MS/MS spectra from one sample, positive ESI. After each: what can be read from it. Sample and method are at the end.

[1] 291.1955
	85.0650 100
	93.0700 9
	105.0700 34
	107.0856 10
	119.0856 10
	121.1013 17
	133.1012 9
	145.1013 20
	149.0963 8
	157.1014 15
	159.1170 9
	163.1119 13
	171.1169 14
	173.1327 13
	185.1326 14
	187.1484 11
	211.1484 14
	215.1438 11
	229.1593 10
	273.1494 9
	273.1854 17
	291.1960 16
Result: Composition C18H27O3+; not identified further. It comes off at 7.2 min.
Annotated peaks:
  85.0650 C5H9O+
  93.0700 C7H9+
  105.0700 C8H9+
  107.0856 C8H11+
  119.0856 C9H11+
  133.1012 C10H13+
  145.1013 C11H13+
  149.0963 C10H13O+
  157.1014 C12H13+
  159.1170 C12H15+
  163.1119 C11H15O+
  171.1169 C13H15+
  173.1327 C13H17+
  185.1326 C14H17+
  187.1484 C14H19+
  211.1484 C16H19+ loss of C2H8O3
  215.1438 C15H19O+ loss of C3H8O2
  229.1593 C16H21O+ loss of C2H6O2
  273.1854 C18H25O2+ loss of H2O
  291.1960 C18H27O3+ precursor

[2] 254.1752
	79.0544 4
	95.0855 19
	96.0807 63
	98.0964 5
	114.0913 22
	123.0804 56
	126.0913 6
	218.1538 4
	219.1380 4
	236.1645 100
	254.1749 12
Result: Composition C14H24NO3+; not identified further. It comes off at 7.2 min.
Annotated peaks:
  95.0855 C7H11+
  96.0807 C6H10N+
  98.0964 C6H12N+
  114.0913 C6H12NO+
  126.0913 C7H12NO+
  236.1645 C14H22NO2+ loss of H2O
  254.1749 C14H24NO3+ precursor

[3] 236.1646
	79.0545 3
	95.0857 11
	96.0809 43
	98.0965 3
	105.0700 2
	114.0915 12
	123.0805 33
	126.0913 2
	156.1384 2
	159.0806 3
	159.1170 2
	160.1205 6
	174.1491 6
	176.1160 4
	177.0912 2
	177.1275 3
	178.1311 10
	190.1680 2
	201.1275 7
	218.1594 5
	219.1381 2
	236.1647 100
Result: Composition C14H22NO2+; not identified further. It comes off at 7.2 min.
Annotated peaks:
  79.0545 C6H7+
  95.0857 C7H11+
  96.0809 C6H10N+
  98.0965 C6H12N+
  105.0700 C8H9+
  114.0915 C6H12NO+
  126.0913 C7H12NO+
  156.1384 C9H18NO+ loss of C5H4O
  159.0806 C11H11O+ loss of C3H11NO
  159.1170 C12H15+ loss of C2H7NO2
  177.0912 C11H13O2+ loss of C3H9N
  177.1275 C12H17O+ loss of C2H5NO
  201.1275 C14H17O+ loss of H2O + NH3
  219.1381 C14H19O2+ loss of NH3
  236.1647 C14H22NO2+ precursor

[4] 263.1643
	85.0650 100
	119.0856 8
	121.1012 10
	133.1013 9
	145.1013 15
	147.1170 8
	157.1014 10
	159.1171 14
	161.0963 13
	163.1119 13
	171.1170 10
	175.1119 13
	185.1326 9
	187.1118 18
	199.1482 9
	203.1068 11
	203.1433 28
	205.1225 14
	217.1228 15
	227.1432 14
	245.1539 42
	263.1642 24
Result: Composition C16H23O3+; not identified further. It comes off at 7.2 min.
Annotated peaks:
  85.0650 C5H9O+
  119.0856 C9H11+
  133.1013 C10H13+
  145.1013 C11H13+
  147.1170 C11H15+
  157.1014 C12H13+
  159.1171 C12H15+
  161.0963 C11H13O+
  163.1119 C11H15O+
  171.1170 C13H15+ loss of C3H8O3
  175.1119 C12H15O+ loss of C4H8O2
  185.1326 C14H17+ loss of C2H6O3
  187.1118 C13H15O+ loss of C3H8O2
  199.1482 C15H19+ loss of CH2O2 + H2O
  203.1068 C13H15O2+ loss of C3H8O
  203.1433 C14H19O+ loss of C2H4O2
  205.1225 C13H17O2+ loss of C3H6O
  217.1228 C14H17O2+ loss of C2H6O
  227.1432 C16H19O+ loss of 2 H2O
  245.1539 C16H21O2+ loss of H2O
  263.1642 C16H23O3+ precursor

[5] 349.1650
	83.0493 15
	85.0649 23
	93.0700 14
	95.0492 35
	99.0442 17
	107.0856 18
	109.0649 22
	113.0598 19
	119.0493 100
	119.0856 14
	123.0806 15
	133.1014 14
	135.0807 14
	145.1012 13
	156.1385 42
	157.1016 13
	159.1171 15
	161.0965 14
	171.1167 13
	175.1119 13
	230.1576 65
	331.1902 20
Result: Composition C19H25O6+; not identified further. It comes off at 7.2 min.
Annotated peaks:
  83.0493 C5H7O+
  85.0649 C5H9O+
  93.0700 C7H9+
  95.0492 C6H7O+
  99.0442 C5H7O2+
  107.0856 C8H11+
  109.0649 C7H9O+
  113.0598 C6H9O2+
  119.0493 C8H7O+
  119.0856 C9H11+
  133.1014 C10H13+
  135.0807 C9H11O+
  145.1012 C11H13+
  157.1016 C12H13+
  159.1171 C12H15+
  161.0965 C11H13O+
  171.1167 C13H15+
  175.1119 C12H15O+

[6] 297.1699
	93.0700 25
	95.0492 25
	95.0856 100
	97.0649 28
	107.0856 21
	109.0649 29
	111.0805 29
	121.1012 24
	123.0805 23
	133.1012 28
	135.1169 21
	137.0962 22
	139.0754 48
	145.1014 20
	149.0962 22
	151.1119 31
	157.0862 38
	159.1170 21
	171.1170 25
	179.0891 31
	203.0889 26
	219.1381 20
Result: Composition C16H25O5+; not identified further. It comes off at 7.3 min.
Annotated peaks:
  93.0700 C7H9+
  95.0492 C6H7O+
  95.0856 C7H11+
  97.0649 C6H9O+
  107.0856 C8H11+
  109.0649 C7H9O+
  111.0805 C7H11O+
  133.1012 C10H13+
  135.1169 C10H15+
  137.0962 C9H13O+
  139.0754 C8H11O2+
  145.1014 C11H13+
  149.0962 C10H13O+
  151.1119 C10H15O+
  157.0862 C8H13O3+
  159.1170 C12H15+
  171.1170 C13H15+
  219.1381 C14H19O2+ loss of C2H6O3

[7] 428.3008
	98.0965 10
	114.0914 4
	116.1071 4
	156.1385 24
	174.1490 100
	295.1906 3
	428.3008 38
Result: Tentative composition C23H42NO6+. It comes off at 7.3 min.
Annotated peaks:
  98.0965 C6H12N+
  156.1385 C9H18NO+
  174.1490 C9H20NO2+
  428.3008 C23H42NO6+ precursor

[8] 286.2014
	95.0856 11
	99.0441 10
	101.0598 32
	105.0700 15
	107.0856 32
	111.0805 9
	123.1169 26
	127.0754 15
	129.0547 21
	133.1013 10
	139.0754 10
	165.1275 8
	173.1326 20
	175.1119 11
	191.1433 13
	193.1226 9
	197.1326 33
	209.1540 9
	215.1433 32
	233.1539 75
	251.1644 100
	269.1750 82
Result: Likely formula C15H24O4 ([M+NH4]+, ion C15H28NO4+). It comes off at 7.3 min.
Annotated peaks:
  95.0856 C7H11+
  99.0441 C5H7O2+
  101.0598 C5H9O2+
  105.0700 C8H9+
  107.0856 C8H11+
  111.0805 C7H11O+
  123.1169 C9H15+
  127.0754 C7H11O2+
  129.0547 C6H9O3+
  133.1013 C10H13+
  139.0754 C8H11O2+
  165.1275 C11H17O+
  173.1326 C13H17+
  175.1119 C12H15O+
  191.1433 C13H19O+ loss of C2H9NO3
  193.1226 C12H17O2+ loss of C3H11NO2
  197.1326 C15H17+ loss of H11NO4
  209.1540 C13H21O2+ loss of C2H7NO2
  215.1433 C15H19O+ loss of H9NO3
  233.1539 C15H21O2+ loss of 2 H2O + NH3
  251.1644 C15H23O3+ loss of H2O + NH3
  269.1750 C15H25O4+ loss of NH3

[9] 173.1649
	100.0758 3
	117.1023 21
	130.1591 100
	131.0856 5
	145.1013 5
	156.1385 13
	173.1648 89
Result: Likely formula C9H20N2O ([M+H]+, ion C9H21N2O+). Class: Organic carbonic acids and derivatives. It comes off at 7.3 min.
Annotated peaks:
  117.1023 C5H13N2O+ loss of C4H8
  130.1591 C8H20N+ loss of HNCO
  156.1385 C9H18NO+ loss of NH3
  173.1648 C9H21N2O+ precursor
Possible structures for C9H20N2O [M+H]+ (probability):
  0.46 1,1-dibutylurea, CCCCN(CCCC)C(N)=O
  0.54 something else

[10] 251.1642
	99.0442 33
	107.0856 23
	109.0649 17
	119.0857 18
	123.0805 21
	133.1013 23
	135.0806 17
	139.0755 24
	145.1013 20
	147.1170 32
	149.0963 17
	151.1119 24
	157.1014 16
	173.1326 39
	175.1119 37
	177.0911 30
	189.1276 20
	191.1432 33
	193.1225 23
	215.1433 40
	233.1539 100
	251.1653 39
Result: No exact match. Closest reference: 5-hydroxyculmorin, CC1(C)C(O)CCC2(C)C3C(O)CC2(C)C(O)C31 ([M+H-H2O]+ 237.1849), shifted by +13.9793 (+O -H2). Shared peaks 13, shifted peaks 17. Ion formula C15H23O3+. Treat the relationship as a lead only. Co-elutes with scan 8, which gives this ion as a fragment: possibly formed in the source. It comes off at 7.4 min.
Annotated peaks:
  99.0442 C5H7O2+
  107.0856 C8H11+
  109.0649 C7H9O+
  119.0857 C9H11+
  133.1013 C10H13+
  135.0806 C9H11O+
  139.0755 C8H11O2+
  145.1013 C11H13+
  147.1170 C11H15+
  149.0963 C10H13O+
  151.1119 C10H15O+
  173.1326 C13H17+ loss of C2H6O3
  175.1119 C12H15O+ loss of C3H8O2
  177.0911 C11H13O2+ loss of C4H10O
  189.1276 C13H17O+ loss of C2H6O2
  191.1432 C13H19O+ loss of C2H4O2
  215.1433 C15H19O+ loss of 2 H2O
  233.1539 C15H21O2+ loss of H2O
  251.1653 C15H23O3+ precursor

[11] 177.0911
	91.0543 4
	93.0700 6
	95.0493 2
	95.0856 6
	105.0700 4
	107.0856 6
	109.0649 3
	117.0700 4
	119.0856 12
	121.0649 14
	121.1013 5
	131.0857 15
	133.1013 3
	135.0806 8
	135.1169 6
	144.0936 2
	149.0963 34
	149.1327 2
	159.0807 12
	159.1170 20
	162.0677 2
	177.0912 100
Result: Composition C11H13O2+; not identified further. May be an in-source fragment of scan 10. It comes off at 7.4 min.
Annotated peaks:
  91.0543 C7H7+ loss of C4H6O2
  93.0700 C7H9+ loss of C4H4O2
  95.0493 C6H7O+ loss of C5H6O
  95.0856 C7H11+ loss of C4H2O2
  105.0700 C8H9+ loss of C3H4O2
  107.0856 C8H11+ loss of C3H2O2
  109.0649 C7H9O+ loss of C4H4O
  117.0700 C9H9+ loss of C2H4O2
  119.0856 C9H11+ loss of C2H2O2
  121.0649 C8H9O+ loss of C3H4O
  131.0857 C10H11+ loss of CH2O2
  133.1013 C10H13+ loss of CO2
  135.0806 C9H11O+ loss of C2H2O
  149.0963 C10H13O+ loss of CO
  159.0807 C11H11O+ loss of H2O
  177.0912 C11H13O2+ precursor

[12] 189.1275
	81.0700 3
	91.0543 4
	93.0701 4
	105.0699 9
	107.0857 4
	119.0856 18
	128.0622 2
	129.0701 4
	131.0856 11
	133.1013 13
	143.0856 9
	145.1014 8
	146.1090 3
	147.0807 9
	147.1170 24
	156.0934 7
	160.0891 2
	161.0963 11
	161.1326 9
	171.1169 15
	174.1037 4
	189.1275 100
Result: Composition C13H17O+; not identified further. Co-elutes with scan 10, which gives this ion as a fragment: possibly formed in the source. It comes off at 7.4 min.
Annotated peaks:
  81.0700 C6H9+
  91.0543 C7H7+ loss of C6H10O
  93.0701 C7H9+ loss of C6H8O
  105.0699 C8H9+ loss of C5H8O
  107.0857 C8H11+ loss of C5H6O
  119.0856 C9H11+ loss of C4H6O
  129.0701 C10H9+ loss of C3H8O
  131.0856 C10H11+ loss of C3H6O
  133.1013 C10H13+ loss of C3H4O
  143.0856 C11H11+ loss of C2H6O
  145.1014 C11H13+ loss of C2H4O
  146.1090 C11H14+•
  147.0807 C10H11O+ loss of C3H6
  147.1170 C11H15+ loss of C2H2O
  156.0934 C12H12+•
  161.0963 C11H13O+ loss of C2H4
  161.1326 C12H17+ loss of CO
  171.1169 C13H15+ loss of H2O
  174.1037 C12H14O+•
  189.1275 C13H17O+ precursor

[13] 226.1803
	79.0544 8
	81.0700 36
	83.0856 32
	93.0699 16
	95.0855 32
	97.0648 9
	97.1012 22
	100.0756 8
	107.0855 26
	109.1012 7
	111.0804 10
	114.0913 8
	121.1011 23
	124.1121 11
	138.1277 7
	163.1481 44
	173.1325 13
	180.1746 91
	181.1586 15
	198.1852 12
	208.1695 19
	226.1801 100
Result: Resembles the [M+H-H2O]+ spectrum of Brassylic acid (O=C(O)CCCCCCCCCCCC(=O)O, m/z 227.1642); the precursor differs by +HN -O. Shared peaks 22, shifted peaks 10. That gives C13H24NO2+. Reads as O replaced by NH (such as acid to amide). The link is tentative. It comes off at 7.4 min.
Annotated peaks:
  79.0544 C6H7+
  81.0700 C6H9+
  83.0856 C6H11+
  93.0699 C7H9+
  95.0855 C7H11+
  97.0648 C6H9O+
  97.1012 C7H13+
  100.0756 C5H10NO+
  107.0855 C8H11+
  109.1012 C8H13+
  111.0804 C7H11O+
  114.0913 C6H12NO+
  124.1121 C8H14N+
  138.1277 C9H16N+ loss of C4H8O2
  163.1481 C12H19+ loss of CH5NO2
  173.1325 C13H17+ loss of 2 H2O + NH3
  180.1746 C12H22N+ loss of CH2O2
  181.1586 C12H21O+ loss of CH3NO
  208.1695 C13H22NO+ loss of H2O
  226.1801 C13H24NO2+ precursor

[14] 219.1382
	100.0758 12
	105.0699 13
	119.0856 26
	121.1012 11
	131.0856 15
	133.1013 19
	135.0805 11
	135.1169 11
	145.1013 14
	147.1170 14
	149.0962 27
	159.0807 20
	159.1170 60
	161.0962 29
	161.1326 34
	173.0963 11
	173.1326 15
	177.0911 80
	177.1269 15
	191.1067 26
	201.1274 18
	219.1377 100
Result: Composition C14H19O2+; not identified further. It comes off at 7.4 min.
Annotated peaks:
  105.0699 C8H9+
  119.0856 C9H11+
  131.0856 C10H11+ loss of C4H8O2
  133.1013 C10H13+ loss of C4H6O2
  135.0805 C9H11O+ loss of C5H8O
  135.1169 C10H15+ loss of C4H4O2
  145.1013 C11H13+ loss of C3H6O2
  147.1170 C11H15+ loss of C3H4O2
  149.0962 C10H13O+ loss of C4H6O
  159.0807 C11H11O+ loss of C3H8O
  159.1170 C12H15+ loss of C2H4O2
  161.0962 C11H13O+ loss of C3H6O
  161.1326 C12H17+ loss of C2H2O2
  173.0963 C12H13O+ loss of C2H6O
  173.1326 C13H17+ loss of CH2O2
  177.0911 C11H13O2+ loss of C3H6
  177.1269 C12H17O+ loss of C2H2O
  191.1067 C12H15O2+ loss of C2H4
  201.1274 C14H17O+ loss of H2O
  219.1377 C14H19O2+ precursor

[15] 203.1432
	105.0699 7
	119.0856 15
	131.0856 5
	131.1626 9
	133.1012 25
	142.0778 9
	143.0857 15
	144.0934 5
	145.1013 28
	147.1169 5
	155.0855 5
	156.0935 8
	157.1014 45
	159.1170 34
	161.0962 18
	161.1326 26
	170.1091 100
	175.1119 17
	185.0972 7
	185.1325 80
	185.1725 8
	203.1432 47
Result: Composition C14H19O+; not identified further. It comes off at 7.4 min.
Annotated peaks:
  105.0699 C8H9+ loss of C6H10O
  119.0856 C9H11+ loss of C5H8O
  131.0856 C10H11+ loss of C4H8O
  133.1012 C10H13+ loss of C4H6O
  143.0857 C11H11+ loss of C3H8O
  145.1013 C11H13+ loss of C3H6O
  147.1169 C11H15+ loss of C3H4O
  155.0855 C12H11+ loss of C2H8O
  157.1014 C12H13+ loss of C2H6O
  159.1170 C12H15+ loss of C2H4O
  161.0962 C11H13O+ loss of C3H6
  161.1326 C12H17+ loss of C2H2O
  170.1091 C13H14+•
  175.1119 C12H15O+ loss of C2H4
  185.1325 C14H17+ loss of H2O
  203.1432 C14H19O+ precursor

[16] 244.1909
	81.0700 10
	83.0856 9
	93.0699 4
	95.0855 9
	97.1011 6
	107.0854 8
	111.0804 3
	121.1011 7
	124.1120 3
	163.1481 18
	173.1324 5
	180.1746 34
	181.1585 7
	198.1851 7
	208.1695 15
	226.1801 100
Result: Likely formula C13H25NO3 ([M+H]+, ion C13H26NO3+). Class: Fatty Acyls. It comes off at 7.4 min.
Annotated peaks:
  81.0700 C6H9+
  83.0856 C6H11+
  95.0855 C7H11+
  97.1011 C7H13+
  107.0854 C8H11+
  163.1481 C12H19+ loss of CH7NO3
  173.1324 C13H17+ loss of H9NO3
  180.1746 C12H22N+ loss of CH2O2 + H2O
  181.1585 C12H21O+ loss of CH5NO2
  198.1851 C12H24NO+ loss of CH2O2
  208.1695 C13H22NO+ loss of 2 H2O
  226.1801 C13H24NO2+ loss of H2O
Possible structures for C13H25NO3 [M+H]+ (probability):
  0.21 13-amino-13-oxotridecanoic acid, NC(=O)CCCCCCCCCCCC(=O)O (in silico)
  0.79 something else

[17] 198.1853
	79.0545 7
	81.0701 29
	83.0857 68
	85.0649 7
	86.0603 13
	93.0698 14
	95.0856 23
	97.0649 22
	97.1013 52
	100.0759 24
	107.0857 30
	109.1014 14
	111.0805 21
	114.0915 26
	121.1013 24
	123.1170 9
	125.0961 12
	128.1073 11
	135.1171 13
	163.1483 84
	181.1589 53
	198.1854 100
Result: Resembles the [M+H-H2O]+ spectrum of 3-hydroxylauric acid (CCCCCCCCCC(O)CC(=O)O, m/z 199.1693); the precursor differs by +HN -O. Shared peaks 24, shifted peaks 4. That gives C12H24NO+. Suggests O replaced by NH (such as acid to amide). It comes off at 7.5 min.
Annotated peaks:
  79.0545 C6H7+
  81.0701 C6H9+
  83.0857 C6H11+
  85.0649 C5H9O+
  86.0603 C4H8NO+
  93.0698 C7H9+
  95.0856 C7H11+
  97.0649 C6H9O+
  97.1013 C7H13+
  100.0759 C5H10NO+ loss of C7H14
  107.0857 C8H11+ loss of C4H13NO
  109.1014 C8H13+ loss of C4H11NO
  111.0805 C7H11O+ loss of C5H13N
  114.0915 C6H12NO+ loss of C6H12
  123.1170 C9H15+ loss of C3H9NO
  125.0961 C8H13O+ loss of C4H11N
  128.1073 C7H14NO+ loss of C5H10
  135.1171 C10H15+ loss of C2H9NO
  163.1483 C12H19+ loss of H2O + NH3
  181.1589 C12H21O+ loss of NH3
  198.1854 C12H24NO+ precursor

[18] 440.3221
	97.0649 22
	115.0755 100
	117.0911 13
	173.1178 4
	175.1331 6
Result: Likely formula C21H42O8 ([M+NH4]+, ion C21H46NO8+). Class: Organooxygen compounds. It comes off at 7.5 min.
Annotated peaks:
  97.0649 C6H9O+
  115.0755 C6H11O2+
  117.0911 C6H13O2+
  175.1331 C9H19O3+
Possible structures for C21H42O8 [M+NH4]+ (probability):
  0.13 CC(O)COC(C)COC(C)COC(C)COC(C)COC(C)COCC1CO1 (in silico)
  0.87 something else

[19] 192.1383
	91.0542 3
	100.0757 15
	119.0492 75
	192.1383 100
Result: [M+H]+ of C12H17NO: DEET, CCN(CC)C(=O)c1cccc(C)c1. Class: Benzene and substituted derivatives. It comes off at 7.5 min.
Annotated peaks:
  100.0757 C5H10NO+ (*C(=O)N(CC)CC)
  119.0492 C8H7O+ (*C(=O)c1cccc(C)c1)
  192.1383 C12H18NO+ precursor
Possible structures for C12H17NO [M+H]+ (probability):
  0.94 DEET, CCN(CC)C(=O)c1cccc(C)c1
  0.06 something else

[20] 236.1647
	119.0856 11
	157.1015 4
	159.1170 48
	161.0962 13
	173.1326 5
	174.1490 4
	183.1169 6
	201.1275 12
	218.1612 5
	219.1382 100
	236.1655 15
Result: Composition C14H22NO2+; not identified further. It comes off at 7.5 min.
Annotated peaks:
  119.0856 C9H11+
  157.1015 C12H13+ loss of C2H9NO2
  159.1170 C12H15+ loss of C2H7NO2
  161.0962 C11H13O+ loss of C3H9NO
  173.1326 C13H17+ loss of CH5NO2
  183.1169 C14H15+ loss of 2 H2O + NH3
  201.1275 C14H17O+ loss of H2O + NH3
  219.1382 C14H19O2+ loss of NH3
  236.1655 C14H22NO2+ precursor

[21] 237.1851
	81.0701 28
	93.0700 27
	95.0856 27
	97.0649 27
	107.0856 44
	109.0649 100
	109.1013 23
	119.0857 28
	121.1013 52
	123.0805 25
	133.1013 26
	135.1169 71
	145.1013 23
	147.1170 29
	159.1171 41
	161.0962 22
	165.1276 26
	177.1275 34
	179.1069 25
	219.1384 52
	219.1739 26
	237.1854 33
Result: Composition C15H25O2+; not identified further. It comes off at 7.6 min.
Annotated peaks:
  81.0701 C6H9+
  93.0700 C7H9+
  95.0856 C7H11+
  97.0649 C6H9O+
  107.0856 C8H11+
  109.0649 C7H9O+
  109.1013 C8H13+
  119.0857 C9H11+
  133.1013 C10H13+
  135.1169 C10H15+
  147.1170 C11H15+ loss of C4H10O2
  159.1171 C12H15+ loss of C3H10O2
  165.1276 C11H17O+ loss of C4H8O
  177.1275 C12H17O+ loss of C3H8O
  179.1069 C11H15O2+ loss of C4H10
  219.1739 C15H23O+ loss of H2O
  237.1854 C15H25O2+ precursor

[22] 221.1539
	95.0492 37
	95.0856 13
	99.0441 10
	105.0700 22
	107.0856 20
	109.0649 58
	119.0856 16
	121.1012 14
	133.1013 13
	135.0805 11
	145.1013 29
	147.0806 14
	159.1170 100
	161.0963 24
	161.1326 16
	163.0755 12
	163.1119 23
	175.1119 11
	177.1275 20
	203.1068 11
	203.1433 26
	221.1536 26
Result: Composition C14H21O2+; not identified further. It comes off at 7.6 min.
Annotated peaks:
  95.0492 C6H7O+
  95.0856 C7H11+
  99.0441 C5H7O2+
  105.0700 C8H9+
  107.0856 C8H11+
  109.0649 C7H9O+
  119.0856 C9H11+
  133.1013 C10H13+ loss of C4H8O2
  135.0805 C9H11O+ loss of C5H10O
  145.1013 C11H13+ loss of C3H8O2
  147.0806 C10H11O+ loss of C4H10O
  159.1170 C12H15+ loss of C2H6O2
  161.0963 C11H13O+ loss of C3H8O
  161.1326 C12H17+ loss of C2H4O2
  163.0755 C10H11O2+ loss of C4H10
  163.1119 C11H15O+ loss of C3H6O
  175.1119 C12H15O+ loss of C2H6O
  177.1275 C12H17O+ loss of C2H4O
  203.1433 C14H19O+ loss of H2O
  221.1536 C14H21O2+ precursor

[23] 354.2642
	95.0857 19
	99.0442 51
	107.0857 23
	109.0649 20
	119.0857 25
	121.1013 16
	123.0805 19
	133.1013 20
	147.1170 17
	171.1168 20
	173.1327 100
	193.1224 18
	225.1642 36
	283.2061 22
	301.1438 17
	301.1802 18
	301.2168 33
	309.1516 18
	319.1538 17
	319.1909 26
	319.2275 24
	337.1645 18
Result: Likely formula C20H32O4 ([M+NH4]+, ion C20H36NO4+). It comes off at 7.6 min.
Annotated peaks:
  95.0857 C7H11+
  99.0442 C5H7O2+
  107.0857 C8H11+
  109.0649 C7H9O+
  119.0857 C9H11+
  133.1013 C10H13+
  147.1170 C11H15+
  171.1168 C13H15+
  173.1327 C13H17+
  193.1224 C12H17O2+
  225.1642 C17H21+
  283.2061 C20H27O+ loss of H9NO3
  301.2168 C20H29O2+ loss of 2 H2O + NH3
  319.2275 C20H31O3+ loss of H2O + NH3

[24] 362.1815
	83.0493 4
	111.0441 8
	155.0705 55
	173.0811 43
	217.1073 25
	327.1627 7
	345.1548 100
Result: Likely formula C16H24O8 ([M+NH4]+, ion C16H28NO8+). Class: Carboxylic acids and derivatives. It comes off at 7.6 min.
Annotated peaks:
  83.0493 C5H7O+
  111.0441 C6H7O2+
  155.0705 C8H11O3+
  173.0811 C8H13O4+
  217.1073 C10H17O5+
  345.1548 C16H25O8+ loss of NH3
Possible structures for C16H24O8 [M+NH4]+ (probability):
  0.43 1,4,11,14-tetraoxacycloicosane-5,10,15,20-tetrone, O=C1CCCCC(=O)OCCOC(=O)CCCCC(=O)OCCO1
  0.03 1,6,11,16-tetraoxacycloicosane-2,5,12,15-tetrone, O=C1CCC(=O)OCCCCOC(=O)CCC(=O)OCCCCO1
  0.54 something else

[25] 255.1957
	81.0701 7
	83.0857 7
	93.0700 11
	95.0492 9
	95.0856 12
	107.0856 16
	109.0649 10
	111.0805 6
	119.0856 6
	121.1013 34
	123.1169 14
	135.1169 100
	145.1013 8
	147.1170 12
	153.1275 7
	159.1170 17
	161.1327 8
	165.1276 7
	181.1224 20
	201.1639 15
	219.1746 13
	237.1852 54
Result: Likely formula C15H26O3 ([M+H]+, ion C15H27O3+). It comes off at 7.7 min.
Annotated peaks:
  81.0701 C6H9+
  83.0857 C6H11+
  93.0700 C7H9+
  95.0492 C6H7O+
  95.0856 C7H11+
  107.0856 C8H11+
  109.0649 C7H9O+
  111.0805 C7H11O+
  119.0856 C9H11+
  123.1169 C9H15+
  135.1169 C10H15+
  153.1275 C10H17O+
  159.1170 C12H15+ loss of C3H12O3
  161.1327 C12H17+ loss of C3H10O3
  165.1276 C11H17O+ loss of C4H10O2
  181.1224 C11H17O2+ loss of C4H10O
  201.1639 C15H21+ loss of 3 H2O
  219.1746 C15H23O+ loss of 2 H2O
  237.1852 C15H25O2+ loss of H2O

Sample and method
Source given for the study: environmental samples
Acquired on: Q Exactive
Study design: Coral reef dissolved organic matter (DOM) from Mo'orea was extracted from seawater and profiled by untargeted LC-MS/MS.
Material: seawater DOM (PPL extract)
Setting: coral reef, Mo'orea
Method: Q Exactive LC-MS/MS, PPL extract
Title: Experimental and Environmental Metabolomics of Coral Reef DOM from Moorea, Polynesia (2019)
